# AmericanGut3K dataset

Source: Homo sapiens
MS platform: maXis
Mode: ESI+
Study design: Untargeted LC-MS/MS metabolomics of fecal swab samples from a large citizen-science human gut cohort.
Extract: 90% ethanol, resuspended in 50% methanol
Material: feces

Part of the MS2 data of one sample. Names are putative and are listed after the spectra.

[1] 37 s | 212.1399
>40%: 195.1122 [C10H15N2O2+ (NH3 lost)]; 212.1391 [C10H18N3O2+ precursor]
10-40%: 167.1196; 196.1157
[2] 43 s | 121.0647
>40%: 121.0649 [C8H9O+ precursor]
10-40%: 103.0536 [C8H7+ (H2O lost)]
<10%: 91.0532; 93.0694 [C7H9+ (CO lost)]; 96.9919; 105.0449
[3] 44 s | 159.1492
>40%: 159.1492 [C8H19N2O+ precursor]
10-40%: 86.0970 [C5H12N+ (*CCCCCN)]; 142.1231 [C8H16NO+ (NH3 lost)]
<10%: 86.0605 [C4H8NO+ (*CNC(=O)CC)]; 103.1235 [C5H15N2+ (*NCCCCCN)]; 143.1257
[4] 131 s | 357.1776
>40%: 147.0754; 169.0978 [C8H13N2O2+]; 211.1075 [C10H15N2O3+]
10-40%: 84.0808 [C5H10N+]; 113.0335; 130.0509 [C5H8NO3+]; 141.1024 [C7H13N2O+]; 187.1077 [C8H15N2O3+]; 212.1098; 357.1755 [C15H25N4O6+ precursor]
[5] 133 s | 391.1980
>40%: 391.1984 [C19H27N4O5+ precursor]
10-40%: 129.1023 [C6H13N2O+]; 175.0870 [C10H11N2O+]; 203.0820 [C11H11N2O2+]; 245.0919 [C13H13N2O3+]
<10%: 84.0810 [C5H10N+]; 130.0656 [C9H8N+]; 130.0863 [C6H12NO2+]; 147.1125 [C6H15N2O2+]; 246.0952
[6] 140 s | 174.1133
>40%: 90.0547 [C3H8NO2+ (C5H8O lost)]; 174.1153
10-40%: 85.0646 [C5H9O+ (C3H7NO2 lost)]; 156.1019 [C8H14NO2+ (H2O lost)]
<10%: 117.0355; 131.0018; 132.0151; 138.0509; 155.1060; 157.1107
[7] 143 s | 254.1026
>40%: 194.0815 [C10H12NO3+ (C2H4O2 lost)]; 236.0917 [C12H14NO4+ (H2O lost)]; 254.1020 [C12H16NO5+ precursor]
<10%: 152.0703 [C8H10NO2+]; 195.0838; 237.0954
[8] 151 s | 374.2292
>40%: 144.1024 [C7H14NO2+]
10-40%: 145.1052; 257.1853 [C13H25N2O3+]; 285.1778
<10%: 84.0456; 86.0977; 89.0588; 203.1418; 357.2066; 372.1997
[9] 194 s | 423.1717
>40%: 423.1724 [C18H32ClN2O5S+ precursor]
10-40%: 124.1127 [C8H14N+]
<10%: 82.0667; 112.1123 [C7H14N+]; 125.1164; 252.0632 [C9H15ClNO5+]; 284.0710 [C10H19ClNO4S+]; 375.1691 [C17H28ClN2O5+ (CH4S lost)]; 377.1495; 387.1938 [C18H31N2O5S+ (HCl lost)]
[10] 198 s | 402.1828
>40%: 402.1823 [C21H25FN3O4+ precursor]
10-40%: 358.1929 [C20H25FN3O2+ (CO2 lost)]; 384.1714 [C21H23FN3O3+ (H2O lost)]
<10%: 217.0788; 220.0647 [C11H9FN2O2+•]; 261.1035 [C14H14FN2O2+]; 262.1047; 305.0939 [C15H14FN2O4+ (C6H11N lost)]; 343.1697; 359.1977
[11] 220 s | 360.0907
>40%: 273.0599 [C15H11ClFN2+ (C3H5NO2 lost)]; 360.0905 [C18H16ClFN3O2+ precursor]
10-40%: 275.0563
<10%: 152.0735; 185.0972; 211.0816; 245.0400; 260.0499; 274.0591; 287.0739 [C16H13ClFN2+ (C2H3NO2 lost)]
[12] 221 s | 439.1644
>40%: 207.0920 [C14H11N2+]
10-40%: 180.0811 [C13H10N+]; 192.0798 [C8H15ClNO2+]; 208.0950; 235.0977 [C14H11N4+]; 377.1280 [C20H18ClN6+ (C2H6O2 lost)]; 385.1773 [C22H21N6O+ (H3ClO lost)]; 421.1541 [C22H22ClN6O+ (H2O lost)]; 439.1649 [C22H24ClN6O2+ precursor]
<10%: 206.0837
[13] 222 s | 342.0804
>40%: 324.0699 [C18H12ClFN3+ (H2O lost)]; 342.0812 [C18H14ClFN3O+ precursor]
10-40%: 168.0688; 203.0376; 325.0740; 326.0674
<10%: 176.0259; 289.0997; 296.0518 [C17H10ClFN2+•]; 297.0583 [C17H11ClFN2+ (CH3NO lost)]
[14] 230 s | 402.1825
>40%: 402.1826 [C21H25FN3O4+ precursor]
10-40%: 384.1724 [C21H23FN3O3+ (H2O lost)]
<10%: 245.0379; 260.0587 [C13H9FN2O3+•]; 261.0633; 298.1127; 341.1535; 364.1663; 382.1741; 385.1743
[15] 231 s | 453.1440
>40%: 207.0917 [C14H11N2+]
10-40%: 89.0596; 133.0872; 178.0763; 180.0807 [C13H10N+]; 190.0657 [C14H8N+]; 206.0840 [C14H10N2+•]; 208.0944; 235.0973; 453.1455 [C22H22ClN6O3+ precursor]
[16] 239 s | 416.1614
>40%: 416.1624 [C21H23FN3O5+ precursor]
10-40%: 260.0597 [C13H9FN2O3+•]; 398.1507 [C21H21FN3O4+ (H2O lost)]
<10%: 204.0690; 245.0334; 301.0901; 329.1182 [C19H18FO4+ (C2H5N3O lost)]; 355.1358; 357.1126 [C20H18FO5+ (CH5N3 lost)]; 399.1570
[17] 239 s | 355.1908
>40%: 280.1839 [C20H24O+•]; 355.1902 [C22H27O4+ precursor]
10-40%: 161.0983; 173.1006; 265.1590 [C19H21O+ (C3H6O3 lost)]; 279.1737 [C20H23O+ (C2H4O3 lost)]; 281.1799
<10%: 135.0782; 263.1830; 353.1546
[18] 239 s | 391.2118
>40%: 280.1820 [C20H24O+•]; 355.1900 [C22H27O4+ (2 H2O lost)]; 373.2005 [C22H29O5+ (H2O lost)]
10-40%: 135.0811 [C9H11O+]; 161.0966 [C11H13O+]; 185.0959 [C13H13O+]; 265.1584 [C19H21O+]; 279.1741 [C20H23O+]; 281.1867; 374.2046
[19] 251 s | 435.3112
>40%: 381.2800 [C26H37O2+ (3 H2O lost)]; 399.2915 [C26H39O3+ (2 H2O lost)]
10-40%: 255.1755; 345.2561; 363.2703 [C26H35O+ (H8O4 lost)]; 382.2855; 400.2938; 417.2967; 418.3088 [C26H42O4+•]; 435.3122 [C26H43O5+ precursor]
[20] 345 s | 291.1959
>40%: 249.1856 [C16H25O2+ (C2H2O lost)]; 250.1892; 291.1952 [C18H27O3+ precursor]
10-40%: 271.2848; 289.2911
<10%: 161.1020; 203.1024; 219.1779; 233.1548 [C15H21O2+ (C3H6O lost)]; 234.1514

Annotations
1 (212.1399): The ion is C10H18N3O2+.
Structure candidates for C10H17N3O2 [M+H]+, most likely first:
  NCCCC1NC(=O)C2CCCN2C1=O 0.14
  something else 0.86
2 (121.0647): The ion is C8H9O+.
3 (159.1492): C3:0 Cadaverine, CCC(=O)NCCCCCN; C8H18N2O, [M+H]+. No standard was run. Class: Carboxylic acids and derivatives.
Structure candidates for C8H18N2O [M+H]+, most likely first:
  C3:0 Cadaverine, CCC(=O)NCCCCCN 0.97
  something else 0.03
4 (357.1776): Ion C15H25N4O6+, likely [M+H]+ of C15H24N4O6; structure open. Class: Carboxylic acids and derivatives.
Structure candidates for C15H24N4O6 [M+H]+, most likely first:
  CC(C)CC1NC(=O)C(CC(=O)NC(CCC(N)=O)C(=O)O)NC1=O (in silico) 0.12
  something else 0.88
5 (391.1980): Ion C19H27N4O5+, likely [M+H]+ of C19H26N4O5; structure open. Class: Carboxylic acids and derivatives.
Structure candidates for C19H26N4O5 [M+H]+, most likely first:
  NCCCCC(NC(=O)CC1NC(=O)C(Cc2ccccc2)NC1=O)C(=O)O (in silico) 0.19
  something else 0.81
6 (174.1133): Ion C8H16NO3+, likely [M+H]+ of C8H15NO3; structure open.
7 (254.1026): Ion C12H16NO5+, likely [M+H]+ of C12H15NO5; structure open.
8 (374.2292): The ion is C17H32N3O6+.
9 (423.1717): Ion C18H32ClN2O5S+, likely [M+H]+ of C18H31ClN2O5S; structure open. Class: Carboxylic acids and derivatives.
Structure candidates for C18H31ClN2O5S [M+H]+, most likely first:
  CCCC1=CC(C(=O)NC(C(C)Cl)C2OC(SC)C(O)C(O)C2O)N(C)C1 0.30
  CC=C1CCNC(C(=O)NC(C(C)Cl)C2OC(SC)C(O)C(O)C2O)CC1 0.05
  CCCC1(C(=O)NC(C(C)Cl)C2OC(SC)C(O)C(O)C2O)CC=CCN1 0.05
  something else 0.60
10 (402.1828): [M+H]+ of C21H24FN3O4. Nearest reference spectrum moxifloxacin, COc1c(N2CC3CCCNC3C2)c(F)cc2c(=O)c(C(=O)O)cn(C3CC3)c12; the fit is partial, so an isomer is as likely. Belongs to Quinolines and derivatives.
11 (360.0907): The ion is C18H16ClFN3O2+. Another ion of the same compound would help confirm this.
12 (439.1644): The ion is C22H24ClN6O2+. Class: Azoles.
13 (342.0804): alpha-Hydroxymidazolam, C18H13ClFN3O, [M+H]+, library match (level 2). SMILES OCc1ncc2n1-c1ccc(Cl)cc1C(c1ccccc1F)=NC2
14 (402.1825): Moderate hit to moxifloxacin, COc1c(N2CC3CCCNC3C2)c(F)cc2c(=O)c(C(=O)O)cn(C3CC3)c12; C21H24FN3O4 as [M+H]+. The formula is firmer than the structure. Compound class: Organoheterocyclic compounds / Quinolines and derivatives.
15 (453.1440): Ion C22H22ClN6O3+, likely [M+H]+ of C22H21ClN6O3; structure open.
Structure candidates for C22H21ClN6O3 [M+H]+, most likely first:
  CC(O)CCc1nc(Cl)c(C(=O)O)n1Cc1ccc(-c2ccccc2-c2nn[nH]n2)cc1 (in silico) 0.09
  CCCC(O)c1nc(Cl)c(C(=O)O)n1Cc1ccc(-c2ccccc2-c2nn[nH]n2)cc1 (in silico) 0.03
  something else 0.88
16 (416.1614): Ion C21H23FN3O5+, likely [M+H]+ of C21H22FN3O5; structure open. Class: Quinolines and derivatives.
Structure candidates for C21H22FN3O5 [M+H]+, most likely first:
  COc1c(N2CC3CCC(=O)NC3C2)c(F)cc2c(=O)c(C(=O)O)cn(C3CC3)c12 0.49
  something else 0.51
17 (355.1908): The ion is C22H27O4+. Class: Steroids and steroid derivatives.
Structure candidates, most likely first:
  Prednylidene, C=C1CC2C3CCC4=CC(=O)C=CC4(C)C3C(O)CC2(C)C1(O)C(=O)CO as [M+H-H2O]+ 0.10
  CC1CC2C(C(O)CC3(C)C2CCC3(O)C(=O)C=O)C2(C)C=CC(=O)C=C12 as [M+H-H2O]+ 0.07
  CC1CC2C(C(=O)CC3(C)C2CCC3(O)C(=O)CO)C2(C)C=CC(=O)C=C12 as [M+H-H2O]+ 0.05
  CC1CC2C(C(O)CC3(C)C2CCC3(O)C(=O)C(O)O)C2(C)C=CC(=O)C=C12 as [M+H-2H2O]+ 0.04
  something else 0.74
18 (391.2118): Ion C22H31O6+, likely [M+H]+ of C22H30O6; structure open. Class: Steroids and steroid derivatives.
Structure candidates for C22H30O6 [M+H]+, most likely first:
  CC1CC2C(C(O)CC3(C)C2CCC3(O)C(=O)C(O)O)C2(C)C=CC(=O)C=C12 0.20
  CC1(O)CC2C(C(O)CC3(C)C2CCC3(O)C(=O)CO)C2(C)C=CC(=O)C=C12 0.09
  CC1CC2C(C(O)CC3(C)C2CC(O)C3(O)C(=O)CO)C2(C)C=CC(=O)C=C12 0.06
  something else 0.65
19 (435.3112): The ion is C26H43O5+.
20 (291.1959): The ion is C18H27O3+.
